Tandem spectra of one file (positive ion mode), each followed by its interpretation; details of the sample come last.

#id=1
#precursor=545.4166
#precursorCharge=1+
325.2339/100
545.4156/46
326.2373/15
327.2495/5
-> No confident match or formula. tR 12.9 min.

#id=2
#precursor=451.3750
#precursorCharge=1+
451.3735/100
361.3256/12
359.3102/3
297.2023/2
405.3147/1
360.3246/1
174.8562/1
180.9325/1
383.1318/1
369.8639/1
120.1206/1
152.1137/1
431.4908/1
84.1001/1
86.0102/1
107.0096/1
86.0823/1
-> No annotation. tR 13.2 min.

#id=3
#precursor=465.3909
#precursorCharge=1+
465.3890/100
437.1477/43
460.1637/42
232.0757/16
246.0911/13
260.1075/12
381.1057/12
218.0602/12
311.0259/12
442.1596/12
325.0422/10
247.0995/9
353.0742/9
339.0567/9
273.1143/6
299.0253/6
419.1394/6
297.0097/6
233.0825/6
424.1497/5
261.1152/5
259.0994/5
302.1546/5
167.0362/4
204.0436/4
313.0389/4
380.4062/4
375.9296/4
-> No annotation. tR 13.9 min.

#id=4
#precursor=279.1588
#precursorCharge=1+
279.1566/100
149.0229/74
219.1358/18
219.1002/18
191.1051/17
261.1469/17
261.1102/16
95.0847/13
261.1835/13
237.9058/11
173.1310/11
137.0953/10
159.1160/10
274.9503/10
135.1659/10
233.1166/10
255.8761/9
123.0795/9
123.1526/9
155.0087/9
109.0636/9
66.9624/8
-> Composition C16H23O4+; not identified further. Class: Benzene and substituted derivatives. tR 14.6 min.
Peaks:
95.0847 C7H11+ loss of C9H12O4
109.0636 C7H9O+ loss of C9H14O3
123.0795 C8H11O+ loss of C8H12O3
137.0953 C9H13O+ loss of C7H10O3
149.0229 C8H5O3+ loss of C8H18O
159.1160 C12H15+ loss of C4H8O4
173.1310 C13H17+ loss of C3H6O4
191.1051 C12H15O2+ loss of C4H8O2
219.1002 C13H15O3+ loss of C3H8O
233.1166 C14H17O3+ loss of C2H6O
261.1469 C16H21O3+ loss of H2O
279.1566 C16H23O4+ precursor

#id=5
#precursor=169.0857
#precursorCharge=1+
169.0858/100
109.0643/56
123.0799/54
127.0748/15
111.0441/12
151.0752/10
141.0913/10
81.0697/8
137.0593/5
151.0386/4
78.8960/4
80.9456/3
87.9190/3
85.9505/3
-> C9H13O3+; most likely C9H12O3 as [M+H]+. No structure assigned. tR 14.7 min.
Ranked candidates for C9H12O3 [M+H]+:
3-methyl-2-(3-oxobutyl)-2H-furan-5-one, CC(=O)CCC1OC(=O)C=C1C 0.11
3,5-dimethyl-5-(2-oxopropyl)furan-2-one, CC(=O)CC1(C)C=C(C)C(=O)O1 0.04
8-oxaspiro[4.5]decane-7,9-dione, O=C1CC2(CCCC2)CC(=O)O1 0.03
something else 0.82
Peaks:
81.0697 C6H9+ loss of C3H4O3
109.0643 C7H9O+ loss of C2H4O2
111.0441 C6H7O2+ loss of C3H6O
123.0799 C8H11O+ loss of CH2O2
127.0748 C7H11O2+ loss of C2H2O
137.0593 C8H9O2+ loss of CH4O
141.0913 C8H13O2+ loss of CO
151.0752 C9H11O2+ loss of H2O
169.0858 C9H13O3+ precursor

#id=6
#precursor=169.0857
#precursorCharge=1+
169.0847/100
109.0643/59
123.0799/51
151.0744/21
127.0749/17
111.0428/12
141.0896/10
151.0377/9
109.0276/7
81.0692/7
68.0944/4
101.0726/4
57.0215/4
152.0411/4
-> C9H13O3+; most likely C9H12O3 as [M+H]+. No structure assigned. tR 14.9 min.
Ranked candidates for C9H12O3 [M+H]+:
3-methyl-2-(3-oxobutyl)-2H-furan-5-one, CC(=O)CCC1OC(=O)C=C1C 0.11
3,5-dimethyl-5-(2-oxopropyl)furan-2-one, CC(=O)CC1(C)C=C(C)C(=O)O1 0.04
8-oxaspiro[4.5]decane-7,9-dione, O=C1CC2(CCCC2)CC(=O)O1 0.03
something else 0.82
Peaks:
81.0692 C6H9+ loss of C3H4O3
109.0276 C6H5O2+ loss of C3H8O
109.0643 C7H9O+ loss of C2H4O2
111.0428 C6H7O2+ loss of C3H6O
123.0799 C8H11O+ loss of CH2O2
127.0749 C7H11O2+ loss of C2H2O
141.0896 C8H13O2+ loss of CO
151.0744 C9H11O2+ loss of H2O
169.0847 C9H13O3+ precursor

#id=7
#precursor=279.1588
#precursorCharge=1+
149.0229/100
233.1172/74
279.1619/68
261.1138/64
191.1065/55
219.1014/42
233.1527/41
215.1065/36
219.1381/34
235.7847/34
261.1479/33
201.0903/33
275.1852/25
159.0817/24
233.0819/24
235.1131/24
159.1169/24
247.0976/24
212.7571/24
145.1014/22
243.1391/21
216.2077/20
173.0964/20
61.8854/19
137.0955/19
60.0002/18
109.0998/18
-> Composition C16H23O4+; not identified further. tR 15.8 min.
Peaks:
109.0998 C8H13+ loss of C8H10O4
137.0955 C9H13O+ loss of C7H10O3
145.1014 C11H13+ loss of C5H10O4
149.0229 C8H5O3+ loss of C8H18O
159.1169 C12H15+ loss of C4H8O4
191.1065 C12H15O2+ loss of C4H8O2
201.0903 C13H13O2+ loss of C3H10O2
215.1065 C14H15O2+ loss of C2H8O2
219.1014 C13H15O3+ loss of C3H8O
233.1172 C14H17O3+ loss of C2H6O
233.1527 C15H21O2+ loss of CH2O2
261.1479 C16H21O3+ loss of H2O

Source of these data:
Source given for the study: environmental samples
Mass spectrometer: Q Exactive
Study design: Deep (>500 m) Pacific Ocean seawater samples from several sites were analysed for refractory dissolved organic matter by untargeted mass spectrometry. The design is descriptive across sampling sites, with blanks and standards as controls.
Material: deep seawater dissolved organic matter
Setting: GOSHIP cruise, Pacific, deep water (>500 m)
Data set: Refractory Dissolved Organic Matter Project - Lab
Keywords: dissolved organic matter
